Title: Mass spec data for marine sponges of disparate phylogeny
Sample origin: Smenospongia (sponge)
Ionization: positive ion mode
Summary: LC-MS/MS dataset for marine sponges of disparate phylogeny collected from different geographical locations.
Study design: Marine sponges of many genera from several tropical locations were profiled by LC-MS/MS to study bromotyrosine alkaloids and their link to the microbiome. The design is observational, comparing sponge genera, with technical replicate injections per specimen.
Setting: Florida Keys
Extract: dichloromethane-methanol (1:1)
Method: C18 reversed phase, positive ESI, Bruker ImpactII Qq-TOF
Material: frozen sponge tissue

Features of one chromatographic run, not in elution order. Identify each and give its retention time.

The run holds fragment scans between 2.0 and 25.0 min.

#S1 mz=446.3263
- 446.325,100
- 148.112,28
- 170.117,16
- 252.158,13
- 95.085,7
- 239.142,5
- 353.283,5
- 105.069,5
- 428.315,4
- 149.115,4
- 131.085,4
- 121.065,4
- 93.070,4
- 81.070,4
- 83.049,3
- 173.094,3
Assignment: Ion formula C27H44NO4+; adduct and structure open. Confidence 0.98. tR 481 s.
Assigned peaks: 81.070 = C6H9+ | 83.049 = C5H7O+ | 93.070 = C7H9+ | 95.085 = C7H11+ | 105.069 = C8H9+ | 121.065 = C8H9O+ | 131.085 = C10H11+ | 148.112 = C10H14N+ | 170.117 = C9H16NO2+ | 239.142 = C17H19O+ | 252.158 = C14H22NO3+ | 353.283 = C25H37O+ (loss of C2H7NO3) | 428.315 = C27H42NO3+ (loss of H2O) | 446.325 = precursor

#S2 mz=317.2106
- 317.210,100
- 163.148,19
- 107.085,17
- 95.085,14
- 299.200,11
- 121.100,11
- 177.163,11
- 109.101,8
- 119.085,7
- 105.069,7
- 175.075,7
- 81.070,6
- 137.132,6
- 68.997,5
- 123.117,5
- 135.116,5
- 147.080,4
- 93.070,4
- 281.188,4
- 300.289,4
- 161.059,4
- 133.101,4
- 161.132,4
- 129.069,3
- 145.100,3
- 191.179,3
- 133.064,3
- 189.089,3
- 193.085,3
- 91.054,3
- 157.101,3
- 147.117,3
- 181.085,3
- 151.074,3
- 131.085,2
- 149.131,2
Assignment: Likely formula C20H28O3 ([M+H]+, ion C20H29O3+). Confidence 0.83. tR 542 s.
Assigned peaks: 68.997 = C3HO2+ | 81.070 = C6H9+ | 91.054 = C7H7+ | 93.070 = C7H9+ | 95.085 = C7H11+ | 105.069 = C8H9+ | 107.085 = C8H11+ | 109.101 = C8H13+ | 119.085 = C9H11+ | 121.100 = C9H13+ | 123.117 = C9H15+ | 129.069 = C10H9+ | 131.085 = C10H11+ | 133.064 = C9H9O+ | 133.101 = C10H13+ | 135.116 = C10H15+ | 137.132 = C10H17+ | 145.100 = C11H13+ | 147.080 = C10H11O+ | 147.117 = C11H15+ | 149.131 = C11H17+ | 151.074 = C9H11O2+ | 157.101 = C12H13+ | 161.059 = C10H9O2+ | 161.132 = C12H17+ | 163.148 = C12H19+ | 175.075 = C11H11O2+ | 177.163 = C13H21+ | 181.085 = C10H13O3+ | 193.085 = C11H13O3+ | 281.188 = C20H25O+ (loss of 2 H2O) | 299.200 = C20H27O2+ (loss of H2O) | 317.210 = precursor

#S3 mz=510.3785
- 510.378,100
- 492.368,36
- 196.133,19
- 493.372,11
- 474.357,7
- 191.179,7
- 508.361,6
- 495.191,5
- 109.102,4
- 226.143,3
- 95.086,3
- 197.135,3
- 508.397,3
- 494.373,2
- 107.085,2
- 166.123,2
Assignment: Ion formula C29H52NO6+; adduct and structure open. Confidence 0.99. tR 531 s.
Possible structures for C29H51NO6 [M+H]+ (probability): CCCCCCCCCCCCCCCCCC1(C)OC(=O)C(CN2C(=O)CCC2C(=O)OC)C1O: 0.11 | CCCCCCCC(O)CCCCCCC(C(=O)O)C(O)CCC1(O)CC(CC2=CCN=C2)CC1O: 0.07 | something else: 0.82
Assigned peaks: 95.086 = C7H11+ | 107.085 = C8H11+ | 109.102 = C8H13+ | 166.123 = C10H16NO+ | 196.133 = C11H18NO2+ | 226.143 = C12H20NO3+ | 474.357 = C29H48NO4+ (loss of 2 H2O) | 492.368 = C29H50NO5+ (loss of H2O) | 510.378 = precursor

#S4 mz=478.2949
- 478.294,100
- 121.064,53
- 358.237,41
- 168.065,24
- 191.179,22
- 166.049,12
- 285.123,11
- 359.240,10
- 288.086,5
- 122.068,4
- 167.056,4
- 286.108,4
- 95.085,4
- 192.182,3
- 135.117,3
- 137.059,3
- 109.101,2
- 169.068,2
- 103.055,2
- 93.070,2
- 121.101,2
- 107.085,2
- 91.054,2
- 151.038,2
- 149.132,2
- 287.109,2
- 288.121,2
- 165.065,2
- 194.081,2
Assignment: Likely formula C30H39NO4 ([M+H]+, ion C30H40NO4+). Class: Prenol lipids. Confidence 0.99. tR 518 s.
Assigned peaks: 93.070 = C7H9+ | 95.085 = C7H11+ | 103.055 = C8H7+ | 109.101 = C8H13+ | 121.064 = C8H9O+ | 121.101 = C9H13+ | 135.117 = C10H15+ | 137.059 = C8H9O2+ | 166.049 = C8H8NO3+ | 168.065 = C8H10NO3+ | 286.108 = C16H16NO4+ | 358.237 = C22H32NO3+ | 478.294 = precursor

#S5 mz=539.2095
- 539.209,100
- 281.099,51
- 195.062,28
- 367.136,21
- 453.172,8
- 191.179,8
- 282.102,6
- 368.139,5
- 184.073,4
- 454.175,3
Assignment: Ion formula C24H36NaO12+; adduct and structure open. Confidence 1.00. tR 528 s.
Assigned peaks: 195.062 = C8H12NaO4+ | 281.099 = C12H18NaO6+ | 539.209 = precursor

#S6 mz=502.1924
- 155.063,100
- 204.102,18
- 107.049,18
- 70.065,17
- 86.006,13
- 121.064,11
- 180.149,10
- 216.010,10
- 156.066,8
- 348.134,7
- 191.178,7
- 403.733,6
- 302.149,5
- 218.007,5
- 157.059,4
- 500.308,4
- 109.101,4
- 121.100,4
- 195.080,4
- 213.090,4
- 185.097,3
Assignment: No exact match. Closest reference: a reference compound, CC(C)C(=NC(=O)C(C)CCC(=CCl)Cc1ccccc1)C(=O)N1CCCC1c1nccs1 ([M+H]+ 486.1977), shifted by +15.9949 (+O). Formula C26H32ClN3O3S, [M+H]+. The formula is firmer than the structure. tR 509 s.
Assigned peaks: 70.065 = C4H8N+ | 86.006 = C3H4NS+ | 107.049 = C7H7O+ | 155.063 = C7H11N2S+ | 157.059 = C6H9N2O3+ | 195.080 = C14H11O+ | 213.090 = C14H13O2+

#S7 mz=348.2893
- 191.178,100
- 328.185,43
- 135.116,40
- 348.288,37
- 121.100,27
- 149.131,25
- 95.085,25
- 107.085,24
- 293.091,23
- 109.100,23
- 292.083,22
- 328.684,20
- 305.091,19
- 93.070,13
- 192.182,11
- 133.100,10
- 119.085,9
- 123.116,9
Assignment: Ion formula C22H38NO2+; adduct and structure open. Confidence 1.00. tR 561 s.
Assigned peaks: 93.070 = C7H9+ | 95.085 = C7H11+ | 107.085 = C8H11+ | 109.100 = C8H13+ | 119.085 = C9H11+ | 121.100 = C9H13+ | 123.116 = C9H15+ | 133.100 = C10H13+ | 135.116 = C10H15+ | 149.131 = C11H17+ | 348.288 = precursor

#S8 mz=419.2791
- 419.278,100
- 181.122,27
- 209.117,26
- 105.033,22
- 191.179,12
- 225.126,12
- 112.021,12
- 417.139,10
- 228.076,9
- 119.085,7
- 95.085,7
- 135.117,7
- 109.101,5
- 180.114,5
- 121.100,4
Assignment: [M+H]+ of C25H38O5: smenopyrone, CCc1oc(C(C)C(O)C(C)C2=C(C)C(=O)C(C)C(C(C)CC)O2)c(C)c(=O)c1C. Class: Prenol lipids. Confidence 0.95. tR 546 s.
Possible structures for C25H38O5 [M+H]+ (probability): smenopyrone, CCc1oc(C(C)C(O)C(C)C2=C(C)C(=O)C(C)C(C(C)CC)O2)c(C)c(=O)c1C: 0.95 | something else: 0.05
Assigned peaks: 95.085 = C7H11+ | 105.033 = C7H5O+ | 109.101 = C8H13+ | 119.085 = C9H11+ | 135.117 = C10H15+ | 180.114 = C11H16O2+• | 181.122 = C11H17O2+ | 209.117 = C12H17O3+ (piece *C(O)C(C)c1oc(CC)c(C)c(=O)c1C) | 225.126 = C16H17O+ | 419.278 = precursor

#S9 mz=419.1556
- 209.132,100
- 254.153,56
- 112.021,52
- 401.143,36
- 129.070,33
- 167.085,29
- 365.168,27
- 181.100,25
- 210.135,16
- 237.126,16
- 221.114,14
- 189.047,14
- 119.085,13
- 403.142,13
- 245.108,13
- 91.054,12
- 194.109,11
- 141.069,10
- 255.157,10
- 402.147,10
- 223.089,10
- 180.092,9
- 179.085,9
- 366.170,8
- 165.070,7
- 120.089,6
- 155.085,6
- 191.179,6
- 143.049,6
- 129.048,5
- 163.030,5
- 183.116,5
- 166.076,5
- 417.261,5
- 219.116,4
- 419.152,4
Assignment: Likely formula C22H27ClN2O2S ([M+H]+, ion C22H28ClN2O2S+). Confidence 0.94. tR 517 s.
Assigned peaks: 91.054 = C7H7+ | 112.021 = C5H6NS+ | 119.085 = C9H11+ | 129.048 = C5H9N2S+ | 129.070 = C10H9+ | 141.069 = C11H9+ | 143.049 = C10H7O+ | 155.085 = C12H11+ | 163.030 = C10H8Cl+ | 183.116 = C14H15+ | 223.089 = C11H15N2OS+ | 237.126 = C17H17O+ | 245.108 = C16H18Cl+ | 254.153 = C17H20NO+ | 365.168 = C22H25N2OS+ (loss of H3ClO) | 401.143 = C22H26ClN2OS+ (loss of H2O) | 419.152 = precursor

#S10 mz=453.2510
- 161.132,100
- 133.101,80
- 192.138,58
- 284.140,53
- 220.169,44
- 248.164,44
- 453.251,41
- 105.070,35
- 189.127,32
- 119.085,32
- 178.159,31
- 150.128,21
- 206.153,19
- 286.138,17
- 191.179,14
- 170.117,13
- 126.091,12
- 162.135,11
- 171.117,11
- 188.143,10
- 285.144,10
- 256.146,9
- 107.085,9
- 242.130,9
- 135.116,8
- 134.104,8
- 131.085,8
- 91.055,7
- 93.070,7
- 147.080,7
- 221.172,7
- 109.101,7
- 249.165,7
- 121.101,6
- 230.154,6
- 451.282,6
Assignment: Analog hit: Smenamide D | COC1=CC(=O)N(C(=O)C(C)=CC(C)CCC(=CCl)CCCN(C)C(C)=O)C1CC(C)C | [M+H]+ | delta -14.0157 | -CH2. Ion C24H38ClN2O4+, neutral C24H37ClN2O4. Most simply one CH2 fewer (demethylated form or lower homolog), position undetermined. Treat the relationship as a lead only. tR 552 s.
Assigned peaks: 91.055 = C7H7+ | 93.070 = C7H9+ | 105.070 = C8H9+ | 107.085 = C8H11+ | 119.085 = C9H11+ | 121.101 = C9H13+ | 131.085 = C10H11+ | 133.101 = C10H13+ | 135.116 = C10H15+ | 147.080 = C10H11O+ | 150.128 = C10H16N+ | 161.132 = C12H17+ | 170.117 = C9H16NO2+ | 171.117 = C13H15+ | 178.159 = C12H20N+ | 188.143 = C13H18N+ | 189.127 = C13H17O+ | 192.138 = C12H18NO+ | 206.153 = C13H20NO+ | 220.169 = C14H22NO+ | 242.130 = C13H21ClNO+ | 248.164 = C15H22NO2+ | 256.146 = C14H23ClNO+ | 284.140 = C15H23ClNO2+ | 453.251 = precursor

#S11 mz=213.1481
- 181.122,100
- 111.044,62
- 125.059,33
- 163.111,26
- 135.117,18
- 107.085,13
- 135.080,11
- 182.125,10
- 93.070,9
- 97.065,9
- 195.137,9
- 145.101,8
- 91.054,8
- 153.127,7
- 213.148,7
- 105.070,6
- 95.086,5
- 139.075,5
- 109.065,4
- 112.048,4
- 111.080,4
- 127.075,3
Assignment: Ion formula C12H21O3+; adduct and structure open. Confidence 1.00. tR 523 s.
Assigned peaks: 91.054 = C7H7+ | 93.070 = C7H9+ | 95.086 = C7H11+ | 97.065 = C6H9O+ | 105.070 = C8H9+ | 107.085 = C8H11+ | 109.065 = C7H9O+ | 111.044 = C6H7O2+ | 125.059 = C7H9O2+ (loss of C5H12O) | 135.080 = C9H11O+ (loss of C3H10O2) | 135.117 = C10H15+ (loss of C2H6O3) | 139.075 = C8H11O2+ (loss of C4H10O) | 145.101 = C11H13+ (loss of CH8O3) | 153.127 = C10H17O+ (loss of C2H4O2) | 163.111 = C11H15O+ (loss of CH6O2) | 181.122 = C11H17O2+ (loss of CH4O) | 195.137 = C12H19O2+ (loss of H2O) | 213.148 = precursor

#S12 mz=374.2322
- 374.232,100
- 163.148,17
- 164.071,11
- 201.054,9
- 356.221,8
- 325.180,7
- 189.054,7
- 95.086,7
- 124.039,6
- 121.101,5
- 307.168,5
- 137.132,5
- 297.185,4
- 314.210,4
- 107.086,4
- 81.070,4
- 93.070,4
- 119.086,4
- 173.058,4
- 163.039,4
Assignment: Likely formula C22H31NO4 ([M+H]+, ion C22H32NO4+). Confidence 0.94. tR 457 s.
Assigned peaks: 81.070 = C6H9+ | 93.070 = C7H9+ | 95.086 = C7H11+ | 107.086 = C8H11+ | 119.086 = C9H11+ | 121.101 = C9H13+ | 124.039 = C6H6NO2+ | 137.132 = C10H17+ | 163.039 = C9H7O3+ | 163.148 = C12H19+ | 164.071 = C9H10NO2+ | 173.058 = C11H9O2+ | 189.054 = C11H9O3+ | 201.054 = C12H9O3+ | 297.185 = C20H25O2+ (loss of C2H7NO2) | 307.168 = C21H23O2+ (loss of CH9NO2) | 314.210 = C20H28NO2+ (loss of C2H4O2) | 325.180 = C21H25O3+ (loss of CH7NO) | 356.221 = C22H30NO3+ (loss of H2O) | 374.232 = precursor

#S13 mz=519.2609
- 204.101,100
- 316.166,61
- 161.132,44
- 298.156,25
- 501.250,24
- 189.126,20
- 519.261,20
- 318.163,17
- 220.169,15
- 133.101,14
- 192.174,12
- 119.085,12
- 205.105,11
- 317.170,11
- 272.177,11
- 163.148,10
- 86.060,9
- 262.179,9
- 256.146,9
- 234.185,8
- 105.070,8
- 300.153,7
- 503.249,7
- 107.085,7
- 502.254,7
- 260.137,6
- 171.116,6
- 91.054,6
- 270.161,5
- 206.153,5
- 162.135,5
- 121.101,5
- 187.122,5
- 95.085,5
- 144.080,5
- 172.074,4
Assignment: Ion formula C28H40ClN2O5+; adduct and structure open. Confidence 0.99. tR 537 s.
Assigned peaks: 86.060 = C4H8NO+ | 91.054 = C7H7+ | 95.085 = C7H11+ | 105.070 = C8H9+ | 107.085 = C8H11+ | 119.085 = C9H11+ | 121.101 = C9H13+ | 133.101 = C10H13+ | 144.080 = C10H10N+ | 161.132 = C12H17+ | 163.148 = C12H19+ | 171.116 = C13H15+ | 172.074 = C11H10NO+ | 187.122 = C12H15N2+ | 189.126 = C13H17O+ | 192.174 = C13H22N+ | 204.101 = C12H14NO2+ | 206.153 = C13H20NO+ | 220.169 = C14H22NO+ | 234.185 = C15H24NO+ | 256.146 = C14H23ClNO+ | 262.179 = C16H24NO2+ | 270.161 = C15H25ClNO+ | 272.177 = C15H27ClNO+ | 298.156 = C16H25ClNO2+ | 316.166 = C16H27ClNO3+ | 501.250 = C28H38ClN2O4+ (loss of H2O) | 519.261 = precursor

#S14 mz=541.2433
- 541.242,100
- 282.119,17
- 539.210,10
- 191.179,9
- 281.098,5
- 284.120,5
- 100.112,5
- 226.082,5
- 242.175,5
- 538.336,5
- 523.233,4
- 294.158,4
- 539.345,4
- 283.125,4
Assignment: Ion formula C28H39ClN2NaO5+; adduct and structure open. Another ion of the same compound would help confirm this. Confidence 0.97. tR 537 s.
Assigned peaks: 100.112 = C6H14N+ | 226.082 = C12H13NNaO2+ | 242.175 = C13H24NO3+ | 284.120 = C18H19ClN+ | 294.158 = C15H26ClNNaO+ | 523.233 = C28H37ClN2NaO4+ (loss of H2O) | 541.242 = precursor

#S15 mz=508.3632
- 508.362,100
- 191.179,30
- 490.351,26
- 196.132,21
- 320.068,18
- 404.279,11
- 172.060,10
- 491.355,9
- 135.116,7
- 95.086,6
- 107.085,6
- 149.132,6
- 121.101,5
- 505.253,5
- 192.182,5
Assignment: Ion formula probably C29H50NO6+. Confidence 0.65. tR 525 s.
Assigned peaks: 95.086 = C7H11+ | 107.085 = C8H11+ | 121.101 = C9H13+ | 135.116 = C10H15+ | 149.132 = C11H17+ | 172.060 = C7H10NO4+ | 196.132 = C11H18NO2+ | 404.279 = C24H38NO4+ | 490.351 = C29H48NO5+ (loss of H2O) | 508.362 = precursor
